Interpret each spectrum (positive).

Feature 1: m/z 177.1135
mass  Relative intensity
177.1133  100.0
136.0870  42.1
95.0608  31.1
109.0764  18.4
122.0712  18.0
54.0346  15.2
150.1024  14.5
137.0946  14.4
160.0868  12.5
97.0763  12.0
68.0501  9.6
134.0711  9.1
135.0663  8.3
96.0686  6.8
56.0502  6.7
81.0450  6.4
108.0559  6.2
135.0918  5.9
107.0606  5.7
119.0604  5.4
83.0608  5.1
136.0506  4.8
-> The ion is C9H13N4+. Observed at 677 s.
Peak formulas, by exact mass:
- 54.0346 C3H4N+
- 56.0502 C3H6N+
- 68.0501 C4H6N+
- 81.0450 C4H5N2+ (loss of C5H8N2)
- 83.0608 C4H7N2+ (loss of C5H6N2)
- 95.0608 C5H7N2+ (loss of C4H6N2)
- 97.0763 C5H9N2+ (loss of C4H4N2)
- 107.0606 C6H7N2+ (loss of C3H6N2)
- 108.0559 C5H6N3+ (loss of C4H7N)
- 109.0764 C6H9N2+ (loss of C3H4N2)
- 119.0604 C7H7N2+ (loss of C2H6N2)
- 122.0712 C6H8N3+ (loss of C3H5N)
- 134.0711 C7H8N3+ (loss of C2H5N)
- 135.0663 C6H7N4+ (loss of C3H6)
- 135.0918 C8H11N2+ (loss of CH2N2)
- 136.0870 C7H10N3+ (loss of C2H3N)
- 137.0946 C7H11N3+•
- 150.1024 C8H12N3+ (loss of HCN)
- 160.0868 C9H10N3+ (loss of NH3)
- 177.1133 C9H13N4+ precursor

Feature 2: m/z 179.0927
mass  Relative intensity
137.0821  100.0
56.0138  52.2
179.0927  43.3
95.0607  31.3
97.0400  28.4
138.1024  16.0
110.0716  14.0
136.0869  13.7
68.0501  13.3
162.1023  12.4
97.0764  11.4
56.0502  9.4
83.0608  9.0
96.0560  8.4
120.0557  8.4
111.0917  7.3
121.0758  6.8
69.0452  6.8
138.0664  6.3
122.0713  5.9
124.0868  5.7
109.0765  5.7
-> The ion is C8H11N4O+. Observed at 671 s.
Peak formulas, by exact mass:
- 56.0138 C2H2NO+
- 56.0502 C3H6N+
- 68.0501 C4H6N+
- 69.0452 C3H5N2+
- 83.0608 C4H7N2+ (loss of C4H4N2O)
- 95.0607 C5H7N2+ (loss of C3H4N2O)
- 96.0560 C4H6N3+ (loss of C4H5NO)
- 97.0400 C4H5N2O+ (loss of C4H6N2)
- 97.0764 C5H9N2+ (loss of C3H2N2O)
- 109.0765 C6H9N2+ (loss of C2H2N2O)
- 110.0716 C5H8N3+ (loss of C3H3NO)
- 111.0917 C6H11N2+ (loss of C2N2O)
- 120.0557 C6H6N3+ (loss of C2H5NO)
- 121.0758 C7H9N2+ (loss of CH2N2O)
- 122.0713 C6H8N3+ (loss of C2H3NO)
- 124.0868 C6H10N3+ (loss of C2HNO)
- 136.0869 C7H10N3+ (loss of HNCO)
- 137.0821 C6H9N4+ (loss of C2H2O)
- 138.0664 C6H8N3O+ (loss of C2H3N)
- 179.0927 C8H11N4O+ precursor

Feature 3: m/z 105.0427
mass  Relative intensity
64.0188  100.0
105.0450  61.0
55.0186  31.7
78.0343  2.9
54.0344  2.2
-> The ion is C6H5N2+. Observed at 667 s.
Peak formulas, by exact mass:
- 64.0188 C4H2N+ (loss of C2H3N)
- 105.0450 C6H5N2+ precursor

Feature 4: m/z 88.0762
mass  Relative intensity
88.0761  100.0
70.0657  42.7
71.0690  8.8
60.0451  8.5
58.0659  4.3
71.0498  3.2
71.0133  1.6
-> Ion C4H10NO+, likely [M+H]+ of C4H9NO; structure open. Observed at 678 s.
Peak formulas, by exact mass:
- 58.0659 C3H8N+ (loss of CH2O)
- 60.0451 C2H6NO+ (loss of C2H4)
- 70.0657 C4H8N+ (loss of H2O)
- 71.0498 C4H7O+ (loss of NH3)
- 88.0761 C4H10NO+ precursor
Chance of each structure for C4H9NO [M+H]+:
- 2-(1-Aziridinyl)ethanol, OCCN1CC1: 9%
- pyrrolidin-3-ol, OC1CCNC1: 4%
- not listed: 87%

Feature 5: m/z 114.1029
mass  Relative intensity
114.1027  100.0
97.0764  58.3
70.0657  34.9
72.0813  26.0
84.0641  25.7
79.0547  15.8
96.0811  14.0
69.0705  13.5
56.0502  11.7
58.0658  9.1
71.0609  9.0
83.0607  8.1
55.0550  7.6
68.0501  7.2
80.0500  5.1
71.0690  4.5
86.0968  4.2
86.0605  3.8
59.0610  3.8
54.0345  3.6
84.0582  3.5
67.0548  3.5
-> The ion is C5H12N3+. Observed at 667 s.
Peak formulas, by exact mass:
- 54.0345 C3H4N+ (loss of C2H8N2)
- 55.0550 C4H7+ (loss of CH5N3)
- 56.0502 C3H6N+ (loss of C2H6N2)
- 58.0658 C3H8N+ (loss of C2H4N2)
- 59.0610 C2H7N2+ (loss of C3H5N)
- 68.0501 C4H6N+ (loss of CH6N2)
- 70.0657 C4H8N+ (loss of CH4N2)
- 71.0609 C3H7N2+ (loss of C2H5N)
- 72.0813 C4H10N+ (loss of CH2N2)
- 83.0607 C4H7N2+ (loss of CH5N)
- 97.0764 C5H9N2+ (loss of NH3)
- 114.1027 C5H12N3+ precursor

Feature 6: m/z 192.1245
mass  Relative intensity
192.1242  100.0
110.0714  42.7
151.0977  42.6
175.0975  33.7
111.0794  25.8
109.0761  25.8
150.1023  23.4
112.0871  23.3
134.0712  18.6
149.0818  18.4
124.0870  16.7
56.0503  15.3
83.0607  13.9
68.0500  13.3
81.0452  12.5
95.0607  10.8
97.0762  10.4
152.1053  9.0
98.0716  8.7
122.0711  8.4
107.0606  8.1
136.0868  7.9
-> The ion is C9H14N5+. Observed at 679 s.
Peak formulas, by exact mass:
- 56.0503 C3H6N+
- 68.0500 C4H6N+
- 81.0452 C4H5N2+
- 83.0607 C4H7N2+
- 95.0607 C5H7N2+ (loss of C4H7N3)
- 97.0762 C5H9N2+ (loss of C4H5N3)
- 98.0716 C4H8N3+ (loss of C5H6N2)
- 107.0606 C6H7N2+ (loss of C3H7N3)
- 109.0761 C6H9N2+ (loss of C3H5N3)
- 110.0714 C5H8N3+ (loss of C4H6N2)
- 112.0871 C5H10N3+ (loss of C4H4N2)
- 122.0711 C6H8N3+ (loss of C3H6N2)
- 124.0870 C6H10N3+ (loss of C3H4N2)
- 134.0712 C7H8N3+ (loss of C2H6N2)
- 136.0868 C7H10N3+ (loss of C2H4N2)
- 149.0818 C7H9N4+ (loss of C2H5N)
- 150.1023 C8H12N3+ (loss of CH2N2)
- 151.0977 C7H11N4+ (loss of C2H3N)
- 152.1053 C7H12N4+•
- 175.0975 C9H11N4+ (loss of NH3)
- 192.1242 C9H14N5+ precursor

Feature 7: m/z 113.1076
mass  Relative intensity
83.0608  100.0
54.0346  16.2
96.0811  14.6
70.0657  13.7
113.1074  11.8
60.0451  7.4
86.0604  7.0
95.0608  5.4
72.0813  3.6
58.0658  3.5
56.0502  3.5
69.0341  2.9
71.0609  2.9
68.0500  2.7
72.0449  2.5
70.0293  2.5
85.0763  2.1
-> Ion C6H13N2+, likely [M+H]+ of C6H12N2; structure open. Observed at 676 s.
Peak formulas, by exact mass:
- 54.0346 C3H4N+ (loss of C3H9N)
- 70.0657 C4H8N+ (loss of C2H5N)
- 83.0608 C4H7N2+ (loss of C2H6)
- 96.0811 C6H10N+ (loss of NH3)
- 113.1074 C6H13N2+ precursor

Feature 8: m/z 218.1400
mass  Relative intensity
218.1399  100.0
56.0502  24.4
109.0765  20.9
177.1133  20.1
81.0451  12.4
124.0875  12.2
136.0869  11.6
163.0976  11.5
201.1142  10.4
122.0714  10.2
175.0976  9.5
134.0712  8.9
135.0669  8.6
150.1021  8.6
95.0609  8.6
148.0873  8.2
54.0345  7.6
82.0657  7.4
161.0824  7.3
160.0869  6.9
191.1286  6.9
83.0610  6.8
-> The ion is C11H16N5+. Observed at 677 s.
Peak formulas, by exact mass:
- 54.0345 C3H4N+
- 56.0502 C3H6N+
- 81.0451 C4H5N2+
- 82.0657 C5H8N+
- 83.0610 C4H7N2+
- 95.0609 C5H7N2+
- 109.0765 C6H9N2+
- 122.0714 C6H8N3+ (loss of C5H8N2)
- 124.0875 C6H10N3+ (loss of C5H6N2)
- 134.0712 C7H8N3+ (loss of C4H8N2)
- 135.0669 C6H7N4+ (loss of C5H9N)
- 136.0869 C7H10N3+ (loss of C4H6N2)
- 148.0873 C8H10N3+ (loss of C3H6N2)
- 150.1021 C8H12N3+ (loss of C3H4N2)
- 160.0869 C9H10N3+ (loss of C2H6N2)
- 161.0824 C8H9N4+ (loss of C3H7N)
- 163.0976 C8H11N4+ (loss of C3H5N)
- 175.0976 C9H11N4+ (loss of C2H5N)
- 201.1142 C11H13N4+ (loss of NH3)
- 218.1399 C11H16N5+ precursor

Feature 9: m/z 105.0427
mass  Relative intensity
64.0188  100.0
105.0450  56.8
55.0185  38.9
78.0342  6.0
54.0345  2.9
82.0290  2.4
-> The ion is C6H5N2+. Observed at 677 s.
Peak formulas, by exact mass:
- 64.0188 C4H2N+ (loss of C2H3N)
- 78.0342 C5H4N+ (loss of HCN)
- 105.0450 C6H5N2+ precursor

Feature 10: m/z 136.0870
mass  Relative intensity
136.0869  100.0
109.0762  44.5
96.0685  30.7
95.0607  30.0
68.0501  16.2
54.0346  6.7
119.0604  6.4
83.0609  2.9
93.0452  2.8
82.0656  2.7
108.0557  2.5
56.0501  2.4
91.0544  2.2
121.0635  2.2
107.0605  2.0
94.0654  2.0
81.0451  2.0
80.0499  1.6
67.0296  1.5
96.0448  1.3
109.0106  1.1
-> The ion is C7H10N3+. Observed at 676 s.
Peak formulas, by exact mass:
- 54.0346 C3H4N+ (loss of C4H6N2)
- 56.0501 C3H6N+ (loss of C4H4N2)
- 68.0501 C4H6N+ (loss of C3H4N2)
- 81.0451 C4H5N2+ (loss of C3H5N)
- 82.0656 C5H8N+ (loss of C2H2N2)
- 83.0609 C4H7N2+ (loss of C3H3N)
- 93.0452 C5H5N2+ (loss of C2H5N)
- 94.0654 C6H8N+ (loss of CH2N2)
- 95.0607 C5H7N2+ (loss of C2H3N)
- 107.0605 C6H7N2+ (loss of CH3N)
- 108.0557 C5H6N3+ (loss of C2H4)
- 109.0762 C6H9N2+ (loss of HCN)
- 119.0604 C7H7N2+ (loss of NH3)
- 136.0869 C7H10N3+ precursor

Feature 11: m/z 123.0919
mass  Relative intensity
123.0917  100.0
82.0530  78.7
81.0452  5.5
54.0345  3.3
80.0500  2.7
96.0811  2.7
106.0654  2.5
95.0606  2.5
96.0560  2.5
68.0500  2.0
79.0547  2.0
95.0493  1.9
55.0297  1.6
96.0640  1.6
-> The ion is C7H11N2+. Observed at 670 s.
Peak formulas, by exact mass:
- 54.0345 C3H4N+ (loss of C4H7N)
- 81.0452 C4H5N2+ (loss of C3H6)
- 123.0917 C7H11N2+ precursor

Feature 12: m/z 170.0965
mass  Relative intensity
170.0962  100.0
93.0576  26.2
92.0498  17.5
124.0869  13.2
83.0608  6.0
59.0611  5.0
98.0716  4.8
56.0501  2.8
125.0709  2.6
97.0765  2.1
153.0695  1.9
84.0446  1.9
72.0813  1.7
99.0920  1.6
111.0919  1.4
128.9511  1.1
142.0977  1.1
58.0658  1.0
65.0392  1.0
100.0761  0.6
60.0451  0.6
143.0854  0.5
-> The ion is C12H12N+. Class: Benzene and substituted derivatives. Observed at 671 s.
Peak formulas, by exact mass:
- 56.0501 C3H6N+
- 92.0498 C6H6N+ (loss of C6H6)
- 93.0576 C6H7N+•
- 153.0695 C12H9+ (loss of NH3)
- 170.0962 C12H12N+ precursor

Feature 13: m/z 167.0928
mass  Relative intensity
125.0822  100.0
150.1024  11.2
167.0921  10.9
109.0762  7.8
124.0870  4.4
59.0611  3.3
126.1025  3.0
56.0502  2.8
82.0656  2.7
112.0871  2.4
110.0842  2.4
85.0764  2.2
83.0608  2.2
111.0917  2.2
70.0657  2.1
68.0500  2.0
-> Ion C7H11N4O+, likely [M+H]+ of C7H10N4O; structure open. Observed at 675 s.
Peak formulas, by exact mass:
- 109.0762 C6H9N2+ (loss of CH2N2O)
- 124.0870 C6H10N3+ (loss of HNCO)
- 125.0822 C5H9N4+ (loss of C2H2O)
- 167.0921 C7H11N4O+ precursor
Chance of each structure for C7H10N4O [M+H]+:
- CC(=O)Nc1nc(C)nc(C)n1 (in silico): 9%
- CC(=O)Nc1nnc(C)c(C)n1 (in silico): 5%
- N-(4-amino-2-methylpyrimidin-5-yl)acetamide, CC(=O)Nc1cnc(C)nc1N: 4%
- not listed: 82%

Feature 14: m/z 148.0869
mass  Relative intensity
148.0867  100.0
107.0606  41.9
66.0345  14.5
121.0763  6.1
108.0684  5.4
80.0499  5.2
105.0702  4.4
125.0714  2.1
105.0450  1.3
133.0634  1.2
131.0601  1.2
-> The ion is C8H10N3+. Observed at 672 s.
Peak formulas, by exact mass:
- 66.0345 C4H4N+ (loss of C4H6N2)
- 80.0499 C5H6N+ (loss of C3H4N2)
- 107.0606 C6H7N2+ (loss of C2H3N)
- 108.0684 C6H8N2+•
- 121.0763 C7H9N2+ (loss of HCN)
- 148.0867 C8H10N3+ precursor

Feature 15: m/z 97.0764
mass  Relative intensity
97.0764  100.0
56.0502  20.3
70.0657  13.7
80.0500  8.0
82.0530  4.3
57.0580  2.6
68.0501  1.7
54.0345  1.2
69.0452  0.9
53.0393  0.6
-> The ion is C5H9N2+. Observed at 676 s.
Peak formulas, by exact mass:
- 54.0345 C3H4N+ (loss of C2H5N)
- 56.0502 C3H6N+ (loss of C2H3N)
- 68.0501 C4H6N+ (loss of CH3N)
- 69.0452 C3H5N2+ (loss of C2H4)
- 70.0657 C4H8N+ (loss of HCN)
- 80.0500 C5H6N+ (loss of NH3)
- 97.0764 C5H9N2+ precursor

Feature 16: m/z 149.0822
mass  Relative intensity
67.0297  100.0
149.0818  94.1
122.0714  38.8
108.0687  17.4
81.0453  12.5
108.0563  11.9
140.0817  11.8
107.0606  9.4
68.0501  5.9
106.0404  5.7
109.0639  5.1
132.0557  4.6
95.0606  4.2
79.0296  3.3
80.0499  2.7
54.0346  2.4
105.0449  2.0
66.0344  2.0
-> The ion is C7H9N4+. Observed at 678 s.
Peak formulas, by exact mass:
- 67.0297 C3H3N2+ (loss of C4H6N2)
- 68.0501 C4H6N+ (loss of C3H3N3)
- 81.0453 C4H5N2+ (loss of C3H4N2)
- 95.0606 C5H7N2+ (loss of C2H2N2)
- 106.0404 C5H4N3+ (loss of C2H5N)
- 107.0606 C6H7N2+ (loss of CH2N2)
- 108.0563 C5H6N3+ (loss of C2H3N)
- 108.0687 C6H8N2+•
- 122.0714 C6H8N3+ (loss of HCN)
- 132.0557 C7H6N3+ (loss of NH3)
- 149.0818 C7H9N4+ precursor

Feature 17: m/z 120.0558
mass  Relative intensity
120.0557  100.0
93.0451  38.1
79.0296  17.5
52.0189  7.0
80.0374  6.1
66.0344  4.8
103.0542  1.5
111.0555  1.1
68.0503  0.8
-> The ion is C6H6N3+. Observed at 672 s.
Peak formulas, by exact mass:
- 52.0189 C3H2N+ (loss of C3H4N2)
- 66.0344 C4H4N+ (loss of C2H2N2)
- 79.0296 C4H3N2+ (loss of C2H3N)
- 80.0374 C4H4N2+•
- 93.0451 C5H5N2+ (loss of HCN)
- 120.0557 C6H6N3+ precursor

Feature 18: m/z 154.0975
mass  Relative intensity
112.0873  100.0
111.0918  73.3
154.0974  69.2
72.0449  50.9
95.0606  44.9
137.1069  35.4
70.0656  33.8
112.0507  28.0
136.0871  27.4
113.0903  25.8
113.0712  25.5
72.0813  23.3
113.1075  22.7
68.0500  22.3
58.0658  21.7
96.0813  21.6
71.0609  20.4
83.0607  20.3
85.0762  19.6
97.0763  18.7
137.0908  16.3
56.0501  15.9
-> Ion C7H12N3O+, likely [M+H]+ of C7H11N3O; structure open. Observed at 667 s.
Peak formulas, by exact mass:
- 56.0501 C3H6N+ (loss of C4H6N2O)
- 58.0658 C3H8N+ (loss of C4H4N2O)
- 68.0500 C4H6N+ (loss of C3H6N2O)
- 70.0656 C4H8N+ (loss of C3H4N2O)
- 71.0609 C3H7N2+ (loss of C4H5NO)
- 72.0449 C3H6NO+ (loss of C4H6N2)
- 72.0813 C4H10N+ (loss of C3H2N2O)
- 83.0607 C4H7N2+ (loss of C3H5NO)
- 85.0762 C4H9N2+ (loss of C3H3NO)
- 95.0606 C5H7N2+ (loss of C2H5NO)
- 96.0813 C6H10N+ (loss of CH2N2O)
- 97.0763 C5H9N2+ (loss of C2H3NO)
- 111.0918 C6H11N2+ (loss of HNCO)
- 112.0507 C4H6N3O+ (loss of C3H6)
- 112.0873 C5H10N3+ (loss of C2H2O)
- 113.0712 C5H9N2O+ (loss of C2H3N)
- 136.0871 C7H10N3+ (loss of H2O)
- 154.0974 C7H12N3O+ precursor
Chance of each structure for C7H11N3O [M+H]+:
- N-Acetylhistamine, CC(=O)NCCc1c[nH]cn1: 37%
- not listed: 63%

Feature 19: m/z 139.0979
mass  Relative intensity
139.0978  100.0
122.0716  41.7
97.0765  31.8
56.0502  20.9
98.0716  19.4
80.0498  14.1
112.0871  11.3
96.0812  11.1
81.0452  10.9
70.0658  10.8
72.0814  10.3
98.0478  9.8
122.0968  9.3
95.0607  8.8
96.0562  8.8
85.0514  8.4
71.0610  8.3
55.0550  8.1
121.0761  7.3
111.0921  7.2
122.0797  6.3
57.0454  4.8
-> The ion is C6H11N4+. Observed at 666 s.
Peak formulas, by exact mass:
- 55.0550 C4H7+ (loss of C2H4N4)
- 56.0502 C3H6N+ (loss of C3H5N3)
- 57.0454 C2H5N2+ (loss of C4H6N2)
- 70.0658 C4H8N+ (loss of C2H3N3)
- 71.0610 C3H7N2+ (loss of C3H4N2)
- 72.0814 C4H10N+ (loss of C2HN3)
- 80.0498 C5H6N+ (loss of CH5N3)
- 81.0452 C4H5N2+ (loss of C2H6N2)
- 95.0607 C5H7N2+ (loss of CH4N2)
- 96.0562 C4H6N3+ (loss of C2H5N)
- 97.0765 C5H9N2+ (loss of CH2N2)
- 98.0716 C4H8N3+ (loss of C2H3N)
- 112.0871 C5H10N3+ (loss of HCN)
- 122.0716 C6H8N3+ (loss of NH3)
- 139.0978 C6H11N4+ precursor

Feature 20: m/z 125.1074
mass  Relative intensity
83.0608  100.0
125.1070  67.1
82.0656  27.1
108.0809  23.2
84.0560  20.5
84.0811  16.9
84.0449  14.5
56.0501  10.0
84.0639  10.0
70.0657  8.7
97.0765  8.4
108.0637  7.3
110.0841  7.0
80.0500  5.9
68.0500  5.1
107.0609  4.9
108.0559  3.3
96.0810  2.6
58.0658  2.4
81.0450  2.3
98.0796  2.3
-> The ion is C7H13N2+. Observed at 671 s.
Peak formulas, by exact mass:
- 56.0501 C3H6N+ (loss of C4H7N)
- 68.0500 C4H6N+ (loss of C3H7N)
- 70.0657 C4H8N+ (loss of C3H5N)
- 80.0500 C5H6N+ (loss of C2H7N)
- 82.0656 C5H8N+ (loss of C2H5N)
- 83.0608 C4H7N2+ (loss of C3H6)
- 84.0811 C5H10N+ (loss of C2H3N)
- 97.0765 C5H9N2+ (loss of C2H4)
- 108.0809 C7H10N+ (loss of NH3)
- 125.1070 C7H13N2+ precursor

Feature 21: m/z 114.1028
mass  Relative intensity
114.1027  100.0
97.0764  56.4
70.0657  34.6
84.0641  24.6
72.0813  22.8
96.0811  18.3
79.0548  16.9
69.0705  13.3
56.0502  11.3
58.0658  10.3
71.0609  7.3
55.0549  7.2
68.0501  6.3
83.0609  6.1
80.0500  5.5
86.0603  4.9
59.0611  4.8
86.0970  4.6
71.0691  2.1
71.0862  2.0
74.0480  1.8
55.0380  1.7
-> The ion is C5H12N3+. Observed at 678 s.
Peak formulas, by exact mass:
- 55.0549 C4H7+ (loss of CH5N3)
- 56.0502 C3H6N+ (loss of C2H6N2)
- 58.0658 C3H8N+ (loss of C2H4N2)
- 59.0611 C2H7N2+ (loss of C3H5N)
- 68.0501 C4H6N+ (loss of CH6N2)
- 70.0657 C4H8N+ (loss of CH4N2)
- 71.0609 C3H7N2+ (loss of C2H5N)
- 72.0813 C4H10N+ (loss of CH2N2)
- 83.0609 C4H7N2+ (loss of CH5N)
- 97.0764 C5H9N2+ (loss of NH3)
- 114.1027 C5H12N3+ precursor

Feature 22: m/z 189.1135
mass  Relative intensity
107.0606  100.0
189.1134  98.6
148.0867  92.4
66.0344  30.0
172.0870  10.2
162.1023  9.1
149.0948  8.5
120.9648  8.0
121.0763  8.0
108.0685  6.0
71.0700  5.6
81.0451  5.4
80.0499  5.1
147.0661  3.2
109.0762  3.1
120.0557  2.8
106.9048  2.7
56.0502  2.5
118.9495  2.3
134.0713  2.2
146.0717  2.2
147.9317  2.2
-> The ion is C10H13N4+. Observed at 673 s.
Peak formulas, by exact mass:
- 66.0344 C4H4N+
- 80.0499 C5H6N+
- 81.0451 C4H5N2+
- 107.0606 C6H7N2+ (loss of C4H6N2)
- 121.0763 C7H9N2+ (loss of C3H4N2)
- 148.0867 C8H10N3+ (loss of C2H3N)
- 162.1023 C9H12N3+ (loss of HCN)
- 172.0870 C10H10N3+ (loss of NH3)
- 189.1134 C10H13N4+ precursor

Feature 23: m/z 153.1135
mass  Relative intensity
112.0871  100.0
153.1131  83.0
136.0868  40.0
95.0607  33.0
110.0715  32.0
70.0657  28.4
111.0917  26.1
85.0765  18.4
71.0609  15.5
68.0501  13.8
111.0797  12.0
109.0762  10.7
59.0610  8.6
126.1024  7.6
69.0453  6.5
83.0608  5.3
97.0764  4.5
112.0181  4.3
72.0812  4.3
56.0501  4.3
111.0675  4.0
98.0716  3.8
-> The ion is C7H13N4+. Observed at 679 s.
Peak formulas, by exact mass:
- 56.0501 C3H6N+ (loss of C4H7N3)
- 59.0610 C2H7N2+ (loss of C5H6N2)
- 68.0501 C4H6N+ (loss of C3H7N3)
- 69.0453 C3H5N2+ (loss of C4H8N2)
- 70.0657 C4H8N+ (loss of C3H5N3)
- 71.0609 C3H7N2+ (loss of C4H6N2)
- 72.0812 C4H10N+ (loss of C3H3N3)
- 83.0608 C4H7N2+ (loss of C3H6N2)
- 85.0765 C4H9N2+ (loss of C3H4N2)
- 95.0607 C5H7N2+ (loss of C2H6N2)
- 97.0764 C5H9N2+ (loss of C2H4N2)
- 109.0762 C6H9N2+ (loss of CH4N2)
- 110.0715 C5H8N3+ (loss of C2H5N)
- 111.0917 C6H11N2+ (loss of CH2N2)
- 112.0871 C5H10N3+ (loss of C2H3N)
- 126.1024 C6H12N3+ (loss of HCN)
- 136.0868 C7H10N3+ (loss of NH3)
- 153.1131 C7H13N4+ precursor

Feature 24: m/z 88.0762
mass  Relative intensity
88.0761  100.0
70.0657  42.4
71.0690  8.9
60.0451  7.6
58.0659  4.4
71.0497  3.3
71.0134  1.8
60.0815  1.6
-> Ion C4H10NO+, likely [M+H]+ of C4H9NO; structure open. Observed at 667 s.
Peak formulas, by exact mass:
- 58.0659 C3H8N+ (loss of CH2O)
- 60.0451 C2H6NO+ (loss of C2H4)
- 70.0657 C4H8N+ (loss of H2O)
- 71.0497 C4H7O+ (loss of NH3)
- 88.0761 C4H10NO+ precursor
Chance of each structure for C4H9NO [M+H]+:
- 2-(1-Aziridinyl)ethanol, OCCN1CC1: 9%
- pyrrolidin-3-ol, OC1CCNC1: 4%
- not listed: 87%

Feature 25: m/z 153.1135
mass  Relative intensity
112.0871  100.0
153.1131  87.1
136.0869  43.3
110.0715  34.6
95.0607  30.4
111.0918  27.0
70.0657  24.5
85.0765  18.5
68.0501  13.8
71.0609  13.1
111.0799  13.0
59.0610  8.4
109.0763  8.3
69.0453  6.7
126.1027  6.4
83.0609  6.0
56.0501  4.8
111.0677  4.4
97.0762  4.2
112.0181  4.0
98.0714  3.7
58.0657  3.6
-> The ion is C7H13N4+. Observed at 668 s.
Peak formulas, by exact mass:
- 56.0501 C3H6N+ (loss of C4H7N3)
- 59.0610 C2H7N2+ (loss of C5H6N2)
- 68.0501 C4H6N+ (loss of C3H7N3)
- 69.0453 C3H5N2+ (loss of C4H8N2)
- 70.0657 C4H8N+ (loss of C3H5N3)
- 71.0609 C3H7N2+ (loss of C4H6N2)
- 83.0609 C4H7N2+ (loss of C3H6N2)
- 85.0765 C4H9N2+ (loss of C3H4N2)
- 95.0607 C5H7N2+ (loss of C2H6N2)
- 97.0762 C5H9N2+ (loss of C2H4N2)
- 109.0763 C6H9N2+ (loss of CH4N2)
- 110.0715 C5H8N3+ (loss of C2H5N)
- 111.0677 C4H7N4+ (loss of C3H6)
- 111.0918 C6H11N2+ (loss of CH2N2)
- 112.0871 C5H10N3+ (loss of C2H3N)
- 126.1027 C6H12N3+ (loss of HCN)
- 136.0869 C7H10N3+ (loss of NH3)
- 153.1131 C7H13N4+ precursor

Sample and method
Mass spectrometer: Q Exactive Plus
Preparation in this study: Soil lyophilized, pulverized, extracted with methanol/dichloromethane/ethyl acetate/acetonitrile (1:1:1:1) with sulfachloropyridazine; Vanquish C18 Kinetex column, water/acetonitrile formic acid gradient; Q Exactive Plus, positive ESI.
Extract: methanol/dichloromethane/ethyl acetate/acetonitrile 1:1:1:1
Material: backyard soil
State: OK
Method: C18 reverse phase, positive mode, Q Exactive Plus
Setting: city: Norman
Project: Universtiy of Oklahoma USA soils 2019
Keywords: soil, citizen science
